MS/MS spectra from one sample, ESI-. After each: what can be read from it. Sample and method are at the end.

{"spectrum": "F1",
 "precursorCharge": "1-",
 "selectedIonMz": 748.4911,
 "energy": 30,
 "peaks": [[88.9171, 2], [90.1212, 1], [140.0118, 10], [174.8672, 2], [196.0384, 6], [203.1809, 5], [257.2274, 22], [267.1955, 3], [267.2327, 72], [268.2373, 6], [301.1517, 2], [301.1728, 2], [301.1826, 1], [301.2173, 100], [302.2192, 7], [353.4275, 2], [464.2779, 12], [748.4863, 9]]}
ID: Head-group and chain ions give phosphatidylethanolamine: PE 17:1_20:5, C42H72NO8P, [M-H]-. Elutes at 9.5 min.
Assigned peaks: m/z 748.4863 C42H71NO8P- (precursor); m/z 464.2779 C22H43NO7P-; m/z 301.2173 C20H29O2-; m/z 267.2327 C17H31O2-; m/z 257.2274 C19H29-; m/z 203.1809 C15H23-; m/z 196.0384 C5H11NO5P-; m/z 140.0118 C2H7NO4P-

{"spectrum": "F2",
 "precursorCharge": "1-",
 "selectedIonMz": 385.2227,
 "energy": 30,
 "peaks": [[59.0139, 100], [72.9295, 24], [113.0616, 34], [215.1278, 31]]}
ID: Composition C20H33O7-; not identified further. (p = 0.97). Elutes at 9.5 min.
Assigned peaks: m/z 113.0616 C6H9O2-; m/z 59.0139 C2H3O2-

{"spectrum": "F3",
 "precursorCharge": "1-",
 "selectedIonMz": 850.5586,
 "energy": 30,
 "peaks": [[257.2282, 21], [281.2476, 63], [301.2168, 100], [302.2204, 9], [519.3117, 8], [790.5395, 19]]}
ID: Lipid: PC 18:1_20:5 (C46H80NO8P, [M+HCOO]-). Elutes at 9.5 min.
Assigned peaks: m/z 790.5395 C45H77NO8P-; m/z 301.2168 C20H29O2-; m/z 281.2476 C18H33O2-; m/z 257.2282 C19H29-

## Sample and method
Sample origin: Caenorhabditis elegans
Mass spectrometer: Thermo Orbitrap ID-X Tribrid
Run details: time: day 1 adult; method: negative mode lipidomics, C18; material: whole worms (day 1 adults); medium: NGM plates with OP50, 51 mM NaCl; genotype: osm-8(dr170) mutant; chromatography: Reversed phase; Thermo Accucore Vanquish C18+ UHPLC (100 x 2.1mm, 1.5um)
Project: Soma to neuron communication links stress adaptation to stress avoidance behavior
